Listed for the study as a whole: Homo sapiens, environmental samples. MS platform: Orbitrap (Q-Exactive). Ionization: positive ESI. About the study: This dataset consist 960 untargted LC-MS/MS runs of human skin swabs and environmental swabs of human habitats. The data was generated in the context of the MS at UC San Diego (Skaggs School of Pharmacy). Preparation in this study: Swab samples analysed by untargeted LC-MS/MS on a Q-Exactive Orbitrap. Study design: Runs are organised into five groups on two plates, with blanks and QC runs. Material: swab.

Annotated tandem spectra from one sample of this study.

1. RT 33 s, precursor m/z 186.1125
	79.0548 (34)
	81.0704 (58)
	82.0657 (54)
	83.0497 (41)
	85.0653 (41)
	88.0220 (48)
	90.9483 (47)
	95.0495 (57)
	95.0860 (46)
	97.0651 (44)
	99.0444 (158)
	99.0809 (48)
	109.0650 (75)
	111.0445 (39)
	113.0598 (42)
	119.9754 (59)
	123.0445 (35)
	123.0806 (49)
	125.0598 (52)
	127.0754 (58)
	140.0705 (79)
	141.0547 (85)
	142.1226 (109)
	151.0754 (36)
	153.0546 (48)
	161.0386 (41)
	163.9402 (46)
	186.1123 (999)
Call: Ion formula C9H16NO3+; adduct and structure open.
Peaks:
  m/z 79.0548 C6H7+
  m/z 81.0704 C6H9+
  m/z 83.0497 C5H7O+
  m/z 85.0653 C5H9O+
  m/z 95.0495 C6H7O+ (C3H9NO2 lost)
  m/z 95.0860 C7H11+ (C2H5NO3 lost)
  m/z 97.0651 C6H9O+ (C3H7NO2 lost)
  m/z 99.0444 C5H7O2+ (C4H9NO lost)
  m/z 99.0809 C6H11O+ (C3H5NO2 lost)
  m/z 109.0650 C7H9O+ (C2H7NO2 lost)
  m/z 111.0445 C6H7O2+ (C3H9NO lost)
  m/z 113.0598 C6H9O2+ (C3H7NO lost)
  m/z 123.0445 C7H7O2+ (C2H9NO lost)
  m/z 123.0806 C8H11O+ (CH5NO2 lost)
  m/z 125.0598 C7H9O2+ (C2H7NO lost)
  m/z 127.0754 C7H11O2+ (C2H5NO lost)
  m/z 141.0547 C7H9O3+ (C2H7N lost)
  m/z 151.0754 C9H11O2+ (H2O + NH3 lost)
  m/z 186.1123 precursor

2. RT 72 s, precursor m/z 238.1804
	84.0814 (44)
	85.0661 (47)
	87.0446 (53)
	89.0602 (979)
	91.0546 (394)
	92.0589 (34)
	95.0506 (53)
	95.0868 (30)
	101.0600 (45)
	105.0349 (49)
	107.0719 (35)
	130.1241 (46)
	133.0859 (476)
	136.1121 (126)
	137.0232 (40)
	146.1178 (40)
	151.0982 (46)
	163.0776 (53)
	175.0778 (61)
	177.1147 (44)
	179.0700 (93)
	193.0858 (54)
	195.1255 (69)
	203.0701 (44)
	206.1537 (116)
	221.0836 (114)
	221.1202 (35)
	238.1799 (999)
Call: Ion formula C14H24NO2+; adduct and structure open. Another ion of the same compound would help confirm this.
Peaks:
  m/z 84.0814 C5H10N+
  m/z 87.0446 C4H7O2+
  m/z 91.0546 C7H7+
  m/z 101.0600 C5H9O2+
  m/z 136.1121 C9H14N+
  m/z 146.1178 C7H16NO2+ (C7H8 lost)
  m/z 206.1537 C13H20NO+ (CH4O lost)
  m/z 238.1799 precursor

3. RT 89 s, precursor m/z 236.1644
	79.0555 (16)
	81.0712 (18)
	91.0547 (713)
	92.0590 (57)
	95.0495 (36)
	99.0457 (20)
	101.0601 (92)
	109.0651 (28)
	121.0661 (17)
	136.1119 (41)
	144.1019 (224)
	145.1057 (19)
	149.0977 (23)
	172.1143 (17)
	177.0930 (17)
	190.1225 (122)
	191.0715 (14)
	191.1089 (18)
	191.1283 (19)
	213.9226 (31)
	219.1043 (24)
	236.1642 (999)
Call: Ion formula C14H22NO2+; adduct and structure open.
Peaks:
  m/z 91.0547 C7H7+
  m/z 95.0495 C6H7O+
  m/z 101.0601 C5H9O2+
  m/z 136.1119 C9H14N+
  m/z 144.1019 C7H14NO2+ (C7H8 lost)
  m/z 190.1225 C12H16NO+ (C2H6O lost)
  m/z 236.1642 precursor
